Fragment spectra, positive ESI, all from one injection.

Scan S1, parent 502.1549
87.0444=47[C4H7O2+] 192.0646=11[C10H10NO3+] 210.0754=21[C10H12NO4+] 264.0859=11[C13H14NO5+]
278.1015=9[C14H16NO5+] 280.0814=24[C13H14NO6+] 294.0965=51[C14H16NO6+] 295.1041=15[C14H17NO6+•]
296.1121=71[C14H18NO6+] 340.1018=44[C15H18NO8+] 408.1293=18[C19H22NO9+] 426.1384=54[C19H24NO10+]
442.1352=15[C19H24NO11+] 502.1554=100[precursor]
Result: Precursor ion composition C21H28NO13+; no structure assigned. Observed at 1.9 min.

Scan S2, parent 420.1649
192.1016=13[C11H14NO2+] 236.0913=16[C12H14NO4+] 268.1175=55[C13H18NO5+] 388.1382=3[C20H22NO7+]
420.1646=100[precursor]
Result: Ion formula probably C21H26NO8+. Observed at 2.0 min.

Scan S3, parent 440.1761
95.0495=4[C6H7O+] 123.0440=9[C7H7O2+] 151.0388=57[C8H7O3+] 165.0544=100[C9H9O3+]
193.0488=19[C10H9O4+] 207.0650=7[C11H11O4+] 211.0599=16[C10H11O5+] 225.0753=43[C11H13O5+]
243.0850=6[C11H15O6+]
Result: Likely formula C17H26O12 ([M+NH4]+, ion C17H30NO12+). Observed at 2.0 min.
Structure candidates for C17H26O12 [M+NH4]+, most likely first: Lamiide, COC(=O)C1=COC(OC2OC(CO)C(O)C(O)C2O)C2C1(O)CC(O)C2(C)O, p=0.14 | COC(=O)C1=COC(OC2OC(CO)C(O)C(O)C2O)C(C(C)O)C1CC(=O)O (in silico), p=0.07 | none of these, p=0.79

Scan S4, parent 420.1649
192.1016=14[C11H14NO2+] 236.0913=16[C12H14NO4+] 268.1174=58[C13H18NO5+] 388.1378=3[C20H22NO7+]
420.1646=100[precursor]
Result: Ion formula probably C21H26NO8+. Observed at 2.0 min.

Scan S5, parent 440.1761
123.0444=5[C7H7O2+] 151.0388=63[C8H7O3+] 165.0544=100[C9H9O3+] 193.0493=21[C10H9O4+]
207.0654=5[C11H11O4+] 211.0594=15[C10H11O5+] 225.0753=42[C11H13O5+] 243.0855=7[C11H15O6+]
Result: Likely formula C17H26O12 ([M+NH4]+, ion C17H30NO12+). Likely class: Prenol lipids. Observed at 2.0 min.
Structure candidates for C17H26O12 [M+NH4]+, most likely first: Lamiide, COC(=O)C1=COC(OC2OC(CO)C(O)C(O)C2O)C2C1(O)CC(O)C2(C)O, p=0.14 | COC(=O)C1=COC(OC2OC(CO)C(O)C(O)C2O)C(C(C)O)C1CC(=O)O (in silico), p=0.07 | none of these, p=0.79

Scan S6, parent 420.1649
192.1015=14[C11H14NO2+] 236.0912=16[C12H14NO4+] 268.1173=57[C13H18NO5+] 388.1380=2[C20H22NO7+]
420.1643=100[precursor]
Result: Ion formula probably C21H26NO8+. Observed at 2.0 min.

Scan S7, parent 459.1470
130.0498=14 185.0407=8 195.0261=13[C7H8NaO5+] 265.0677=100[C11H14NaO6+]
279.0833=74[C12H16NaO6+] 297.0937=29[C12H18NaO7+] 298.1052=5 330.1327=23
399.1236=10 427.1203=73[C17H24NaO11+] 459.1443=69[precursor]
Result: Likely formula C18H28O12 ([M+Na]+, ion C18H28NaO12+). Observed at 2.0 min.

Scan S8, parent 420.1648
192.1015=12[C11H14NO2+] 236.0911=16[C12H14NO4+] 268.1173=55[C13H18NO5+] 388.1373=2[C20H22NO7+]
420.1642=100[precursor]
Result: Ion formula probably C21H26NO8+. Observed at 2.0 min.

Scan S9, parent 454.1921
136.0612=7 151.0389=21[C8H7O3+] 165.0544=100[C9H9O3+] 179.0701=9[C10H11O3+]
193.0494=8[C10H9O4+] 207.0644=8[C11H11O4+] 225.0751=36[C11H13O5+] 239.0905=22[C12H15O5+]
Result: Likely formula C18H28O12 ([M+NH4]+, ion C18H32NO12+). Observed at 2.0 min.
Structure candidates for C18H28O12 [M+NH4]+, most likely first: Alpigenoside, COC(=O)CC1C(C(=O)OC)=COC(OC2OC(CO)C(O)C(O)C2O)C1C(C)O, p=0.15 | COC1OC(OC2OC(CO)C(O)C(O)C2O)C2C(=C1OC(C)=O)CC(O)C2(C)O, p=0.07 | none of these, p=0.78

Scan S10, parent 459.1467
130.0498=8 185.0421=7[C6H10NaO5+] 195.0261=14[C7H8NaO5+] 265.0676=100[C11H14NaO6+]
279.0833=78[C12H16NaO6+] 297.0939=24[C12H18NaO7+] 330.1326=12 399.1253=7[C16H24NaO10+]
427.1202=71[C17H24NaO11+] 459.1449=66[precursor]
Result: Likely formula C18H28O12 ([M+Na]+, ion C18H28NaO12+). Observed at 2.0 min.

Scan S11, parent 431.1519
158.9960=2 177.0063=1 203.0530=5[C6H12NaO6+] 233.0790=2[C11H14NaO4+]
235.0277=3 251.0637=1 251.0884=19[C11H16NaO5+] 253.0379=8
269.0990=3[C11H18NaO6+] 295.0501=2 353.0522=1 385.0804=6
403.0895=13 431.1511=100[precursor]
Result: Likely formula C17H28O11 ([M+Na]+, ion C17H28NaO11+). Observed at 2.0 min.

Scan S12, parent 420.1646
192.1014=14[C11H14NO2+] 236.0912=16[C12H14NO4+] 268.1173=59[C13H18NO5+] 420.1642=100[precursor]
Result: Ion formula probably C21H26NO8+. Observed at 2.0 min.

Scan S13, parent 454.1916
136.0613=8 151.0386=23[C8H7O3+] 165.0544=100[C9H9O3+] 179.0699=8[C10H11O3+]
193.0493=7[C10H9O4+] 207.0645=7[C11H11O4+] 225.0752=42[C11H13O5+] 239.0907=28[C12H15O5+]
454.1849=6
Result: Likely formula C18H28O12 ([M+NH4]+, ion C18H32NO12+). Observed at 2.0 min.
Structure candidates for C18H28O12 [M+NH4]+, most likely first: Alpigenoside, COC(=O)CC1C(C(=O)OC)=COC(OC2OC(CO)C(O)C(O)C2O)C1C(C)O, p=0.15 | COC1OC(OC2OC(CO)C(O)C(O)C2O)C2C(=C1OC(C)=O)CC(O)C2(C)O, p=0.07 | none of these, p=0.78

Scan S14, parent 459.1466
130.0498=8 185.0416=7[C6H10NaO5+] 195.0262=11[C7H8NaO5+] 265.0676=100[C11H14NaO6+]
279.0833=77[C12H16NaO6+] 297.0938=26[C12H18NaO7+] 330.1330=13 399.1252=11[C16H24NaO10+]
427.1202=71[C17H24NaO11+] 459.1451=70[precursor]
Result: Likely formula C18H28O12 ([M+Na]+, ion C18H28NaO12+). Likely class: Prenol lipids. Observed at 2.1 min.

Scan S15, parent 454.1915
136.0617=7 151.0387=27[C8H7O3+] 165.0543=100[C9H9O3+] 179.0700=7[C10H11O3+]
193.0492=8[C10H9O4+] 207.0650=7[C11H11O4+] 211.0592=4[C10H11O5+] 225.0752=39[C11H13O5+]
239.0908=24[C12H15O5+]
Result: Likely formula C18H28O12 ([M+NH4]+, ion C18H32NO12+). Observed at 2.1 min.
Structure candidates for C18H28O12 [M+NH4]+, most likely first: Alpigenoside, COC(=O)CC1C(C(=O)OC)=COC(OC2OC(CO)C(O)C(O)C2O)C1C(C)O, p=0.15 | COC1OC(OC2OC(CO)C(O)C(O)C2O)C2C(=C1OC(C)=O)CC(O)C2(C)O, p=0.07 | none of these, p=0.78

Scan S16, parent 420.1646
192.1016=14[C11H14NO2+] 236.0913=17[C12H14NO4+] 268.1174=57[C13H18NO5+] 388.1382=3[C20H22NO7+]
420.1644=100[precursor]
Result: Ion formula probably C21H26NO8+. Observed at 2.1 min.

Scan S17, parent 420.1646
192.1015=12[C11H14NO2+] 236.0910=15[C12H14NO4+] 268.1172=55[C13H18NO5+] 388.1372=2[C20H22NO7+]
420.1641=100[precursor]
Result: Ion formula probably C21H26NO8+. Observed at 2.1 min.

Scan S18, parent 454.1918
136.0616=6 151.0386=25[C8H7O3+] 165.0543=100[C9H9O3+] 193.0495=7[C10H9O4+]
207.0650=9[C11H11O4+] 225.0753=28[C11H13O5+] 239.0907=10[C12H15O5+]
Result: Likely formula C18H28O12 ([M+NH4]+, ion C18H32NO12+). Likely class: Prenol lipids. Observed at 2.1 min.
Structure candidates for C18H28O12 [M+NH4]+, most likely first: Alpigenoside, COC(=O)CC1C(C(=O)OC)=COC(OC2OC(CO)C(O)C(O)C2O)C1C(C)O, p=0.15 | COC1OC(OC2OC(CO)C(O)C(O)C2O)C2C(=C1OC(C)=O)CC(O)C2(C)O, p=0.07 | none of these, p=0.78

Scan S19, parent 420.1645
192.1015=13[C11H14NO2+] 236.0912=15[C12H14NO4+] 268.1173=54[C13H18NO5+] 388.1384=3[C20H22NO7+]
420.1641=100[precursor]
Result: Ion formula probably C21H26NO8+. Observed at 2.1 min.

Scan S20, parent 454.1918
136.0616=6 151.0387=27[C8H7O3+] 165.0543=100[C9H9O3+] 193.0489=6[C10H9O4+]
207.0643=8[C11H11O4+] 225.0753=28[C11H13O5+] 239.0912=9[C12H15O5+] 257.1025=4[C12H17O6+]
Result: Likely formula C18H28O12 ([M+NH4]+, ion C18H32NO12+). Observed at 2.1 min.
Structure candidates for C18H28O12 [M+NH4]+, most likely first: Alpigenoside, COC(=O)CC1C(C(=O)OC)=COC(OC2OC(CO)C(O)C(O)C2O)C1C(C)O, p=0.15 | COC1OC(OC2OC(CO)C(O)C(O)C2O)C2C(=C1OC(C)=O)CC(O)C2(C)O, p=0.07 | none of these, p=0.78

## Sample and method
Organism or sample type: Olea europaea
Acquired on: Orbitrap Fusion
Study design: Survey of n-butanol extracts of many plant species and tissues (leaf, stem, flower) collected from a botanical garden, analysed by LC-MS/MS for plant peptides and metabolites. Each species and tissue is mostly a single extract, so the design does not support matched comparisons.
Setting: botanical garden, adult live plants
Material: stem
Title: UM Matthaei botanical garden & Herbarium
